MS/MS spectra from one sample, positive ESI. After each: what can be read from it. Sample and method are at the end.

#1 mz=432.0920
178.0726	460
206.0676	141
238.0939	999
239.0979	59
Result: Tentative composition C14H19N5O9P+. Confidence 0.64. Retention time: 0.6 min.
Ranked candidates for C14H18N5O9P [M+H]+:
COC(=O)C(C)Nc1nc2c(ncn2C2OC3COP(=O)(O)OC3C2O)c(=O)[nH]1 (in silico) 12%
other 88%
Peak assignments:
178.0726 C7H8N5O+
206.0676 C8H8N5O2+
238.0939 C9H12N5O3+

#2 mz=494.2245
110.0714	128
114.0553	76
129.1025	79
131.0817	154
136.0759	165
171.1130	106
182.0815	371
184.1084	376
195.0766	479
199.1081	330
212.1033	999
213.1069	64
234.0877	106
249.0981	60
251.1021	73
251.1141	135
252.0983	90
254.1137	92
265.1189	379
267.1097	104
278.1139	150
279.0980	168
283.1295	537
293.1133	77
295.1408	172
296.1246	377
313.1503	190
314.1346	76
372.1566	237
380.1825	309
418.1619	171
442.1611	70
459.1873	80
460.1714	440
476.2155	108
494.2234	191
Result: C22H32N5O8+; most likely C22H31N5O8 as [M+H]+. No structure assigned. Confidence 1.00. Retention time: 1.0 min.
Ranked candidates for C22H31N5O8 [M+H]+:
CC(O)C(NC(=O)C1CCCN1C(=O)C(N)CC(N)=O)C(=O)NC(Cc1ccc(O)cc1)C(=O)O (in silico) 13%
other 87%
Peak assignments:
110.0714 C5H8N3+
114.0553 C5H8NO2+
129.1025 C6H13N2O+
131.0817 C5H11N2O2+
136.0759 C8H10NO+
171.1130 C8H15N2O2+
182.0815 C9H12NO3+
184.1084 C8H14N3O2+
195.0766 C9H11N2O3+
199.1081 C9H15N2O3+
212.1033 C9H14N3O3+
234.0877 C11H12N3O3+
249.0981 C11H13N4O3+
251.1021 C12H15N2O4+
251.1141 C11H15N4O3+
252.0983 C11H14N3O4+
254.1137 C11H16N3O4+
265.1189 C13H17N2O4+
267.1097 C11H15N4O4+
278.1139 C13H16N3O4+
279.0980 C13H15N2O5+
283.1295 C13H19N2O5+
293.1133 C14H17N2O5+
295.1408 C13H19N4O4+
296.1246 C13H18N3O5+
313.1503 C13H21N4O5+
314.1346 C13H20N3O6+
372.1566 C19H22N3O5+
380.1825 C18H26N3O6+
418.1619 C20H24N3O7+
459.1873 C22H27N4O7+
476.2155 C22H30N5O7+
494.2234 precursor

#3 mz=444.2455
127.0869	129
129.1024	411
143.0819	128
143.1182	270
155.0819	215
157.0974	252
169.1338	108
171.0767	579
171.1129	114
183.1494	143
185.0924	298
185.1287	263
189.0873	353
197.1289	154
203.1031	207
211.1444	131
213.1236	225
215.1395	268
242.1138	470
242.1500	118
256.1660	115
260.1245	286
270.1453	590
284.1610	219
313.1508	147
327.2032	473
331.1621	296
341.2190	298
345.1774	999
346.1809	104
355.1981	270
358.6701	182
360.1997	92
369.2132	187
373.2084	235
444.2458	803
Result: C19H34N5O7+; most likely C19H33N5O7 as [M+H]+. No structure assigned. Confidence 0.92. Retention time: 1.0 min.
Peak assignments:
127.0869 C6H11N2O+
129.1024 C6H13N2O+
143.0819 C6H11N2O2+
143.1182 C7H15N2O+
155.0819 C7H11N2O2+
157.0974 C7H13N2O2+
169.1338 C9H17N2O+
171.0767 C7H11N2O3+
171.1129 C8H15N2O2+
183.1494 C10H19N2O+
185.0924 C8H13N2O3+
185.1287 C9H17N2O2+
189.0873 C7H13N2O4+
197.1289 C10H17N2O2+
203.1031 C8H15N2O4+
211.1444 C11H19N2O2+
213.1236 C10H17N2O3+
215.1395 C10H19N2O3+
242.1138 C10H16N3O4+
242.1500 C11H20N3O3+
256.1660 C12H22N3O3+
260.1245 C10H18N3O5+
270.1453 C12H20N3O4+
284.1610 C13H22N3O4+
313.1508 C13H21N4O5+
327.2032 C15H27N4O4+
331.1621 C13H23N4O6+
341.2190 C16H29N4O4+
345.1774 C14H25N4O6+
355.1981 C16H27N4O5+
369.2132 C17H29N4O5+
373.2084 C16H29N4O6+
444.2458 precursor

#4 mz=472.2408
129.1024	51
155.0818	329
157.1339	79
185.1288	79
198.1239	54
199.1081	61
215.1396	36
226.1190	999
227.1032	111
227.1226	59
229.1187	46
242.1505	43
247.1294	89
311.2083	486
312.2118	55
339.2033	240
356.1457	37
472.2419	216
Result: C20H34N5O8+; most likely C20H33N5O8 as [M+H]+. No structure assigned. Confidence 0.98. Retention time: 0.8 min.
Peak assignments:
129.1024 C6H13N2O+
155.0818 C7H11N2O2+
157.1339 C8H17N2O+
185.1288 C9H17N2O2+
198.1239 C9H16N3O2+
199.1081 C9H15N2O3+
226.1190 C10H16N3O3+
227.1032 C10H15N2O4+
229.1187 C10H17N2O4+
242.1505 C11H20N3O3+
247.1294 C10H19N2O5+
311.2083 C15H27N4O3+
339.2033 C16H27N4O4+
472.2419 precursor

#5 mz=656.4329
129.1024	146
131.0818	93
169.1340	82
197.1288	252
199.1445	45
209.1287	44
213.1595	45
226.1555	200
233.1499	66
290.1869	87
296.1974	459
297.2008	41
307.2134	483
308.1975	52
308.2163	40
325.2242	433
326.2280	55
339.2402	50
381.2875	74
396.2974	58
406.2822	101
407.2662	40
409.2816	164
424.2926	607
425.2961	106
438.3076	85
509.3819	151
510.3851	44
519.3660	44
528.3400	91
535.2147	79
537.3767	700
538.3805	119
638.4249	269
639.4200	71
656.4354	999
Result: C31H58N7O8+; most likely C31H57N7O8 as [M+H]+. No structure assigned. Confidence 0.98. Retention time: 1.8 min.
Peak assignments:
129.1024 C6H13N2O+
131.0818 C5H11N2O2+
169.1340 C9H17N2O+
197.1288 C10H17N2O2+
199.1445 C10H19N2O2+
209.1287 C11H17N2O2+
213.1595 C11H21N2O2+
226.1555 C11H20N3O2+
233.1499 C10H21N2O4+
290.1869 C16H24N3O2+
296.1974 C15H26N3O3+
307.2134 C16H27N4O2+
308.1975 C16H26N3O3+
325.2242 C16H29N4O3+
339.2402 C17H31N4O3+
406.2822 C21H36N5O3+
407.2662 C21H35N4O4+
528.3400 C25H46N5O7+
537.3767 C27H49N6O5+
638.4249 C31H56N7O7+
656.4354 precursor

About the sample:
Organism: Pseudomonas sp. GV091
MS platform: Q Exactive
Medium: R2A
Extract: methanol-water (1:1)
Material: culture supernatant
Method: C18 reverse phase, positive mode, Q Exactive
Strain: Pseudomonas sp. GV091
Project: Populus trees 153 microbial isolates
